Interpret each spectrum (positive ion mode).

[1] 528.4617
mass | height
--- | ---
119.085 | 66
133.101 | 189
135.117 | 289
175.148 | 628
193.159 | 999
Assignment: Best ion formula, uncertain: C31H62NO5+. Observed at 22.0 min.
Fragment ions: 119.085: C9H11+; 133.101: C10H13+; 135.117: C10H15+; 175.148: C13H19+; 193.159: C13H21O+

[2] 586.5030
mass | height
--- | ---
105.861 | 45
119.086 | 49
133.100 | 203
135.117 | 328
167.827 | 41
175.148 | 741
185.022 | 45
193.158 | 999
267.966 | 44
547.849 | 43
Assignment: Best ion formula, uncertain: C34H68NO6+. Observed at 22.1 min.
Fragment ions: 119.086: C9H11+; 133.100: C10H13+; 135.117: C10H15+; 175.148: C13H19+; 193.158: C13H21O+

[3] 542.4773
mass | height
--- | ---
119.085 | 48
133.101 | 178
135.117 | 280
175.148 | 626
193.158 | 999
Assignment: Best formula C32H60O5 as [M+NH4]+; not identified further. Observed at 22.2 min.
Fragment ions: 119.085: C9H11+; 133.101: C10H13+; 135.117: C10H15+; 175.148: C13H19+; 193.158: C13H21O+

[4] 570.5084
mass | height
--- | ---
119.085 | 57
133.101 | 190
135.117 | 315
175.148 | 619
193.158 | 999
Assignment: Ion C34H68NO5+; neutral C34H64O5, RDBE 3; structure open. Observed at 22.2 min.
Fragment ions: 119.085: C9H11+; 133.101: C10H13+; 135.117: C10H15+; 175.148: C13H19+; 193.158: C13H21O+

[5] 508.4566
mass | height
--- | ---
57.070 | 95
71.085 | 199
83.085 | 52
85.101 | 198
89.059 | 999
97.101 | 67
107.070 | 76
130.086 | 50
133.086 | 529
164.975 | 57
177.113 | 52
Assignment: C28H62NO6+; most likely C28H58O6 as [M+NH4]+. No structure assigned. Likely class: Organooxygen compounds. Observed at 22.5 min.
Fragment ions: 57.070: C4H9+; 71.085: C5H11+; 83.085: C6H11+; 85.101: C6H13+; 97.101: C7H13+; 107.070: C4H11O3+
Ranked candidates for C28H58O6 [M+NH4]+: 0.49 2-[2-[2-[2-(2-octadecoxyethoxy)ethoxy]ethoxy]ethoxy]ethanol, CCCCCCCCCCCCCCCCCCOCCOCCOCCOCCOCCO; 0.51 not listed

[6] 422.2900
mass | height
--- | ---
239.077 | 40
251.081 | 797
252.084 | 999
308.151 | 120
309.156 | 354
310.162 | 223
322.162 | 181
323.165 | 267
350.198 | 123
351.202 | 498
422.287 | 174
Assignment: Unknown. Observed at 22.8 min.

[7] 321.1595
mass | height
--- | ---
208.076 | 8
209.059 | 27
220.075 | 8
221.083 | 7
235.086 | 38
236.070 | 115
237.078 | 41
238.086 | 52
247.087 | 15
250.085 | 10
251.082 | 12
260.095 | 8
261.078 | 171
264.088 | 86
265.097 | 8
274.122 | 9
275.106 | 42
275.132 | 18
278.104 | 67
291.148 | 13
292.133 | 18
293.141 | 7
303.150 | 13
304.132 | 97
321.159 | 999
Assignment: Ion formula C20H21N2O2+; adduct and structure open. Observed at 22.8 min.
Fragment ions: 208.076: C14H10NO+ loss of C6H11NO; 209.059: C14H9O2+ loss of C6H12N2; 220.075: C15H10NO+ loss of C5H11NO; 235.086: C15H11N2O+ loss of C5H10O; 236.070: C15H10NO2+ loss of C5H11N; 237.078: C15H11NO2+•; 238.086: C15H12NO2+ loss of C5H9N; 247.087: C16H11N2O+ loss of C4H10O; 250.085: C16H12NO2+ loss of C4H9N; 251.082: C15H11N2O2+ loss of C5H10; 261.078: C17H11NO2+•; 264.088: C16H12N2O2+•; 265.097: C16H13N2O2+ loss of C4H8; 274.122: C19H16NO+ loss of CH5NO; 275.106: C19H15O2+ loss of CH6N2; 278.104: C17H14N2O2+•; 291.148: C19H19N2O+ loss of CH2O; 292.133: C19H18NO2+ loss of CH3N; 304.132: C20H18NO2+ loss of NH3; 321.159: C20H21N2O2+ (precursor)

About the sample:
Source given for the study: environmental samples
Acquired on: Q Exactive
Preparation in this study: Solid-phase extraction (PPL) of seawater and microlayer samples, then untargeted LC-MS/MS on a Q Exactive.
Sample: material: filter; setting: seaspray mesocosm; extract: solid-phase extraction (PPL)
Title: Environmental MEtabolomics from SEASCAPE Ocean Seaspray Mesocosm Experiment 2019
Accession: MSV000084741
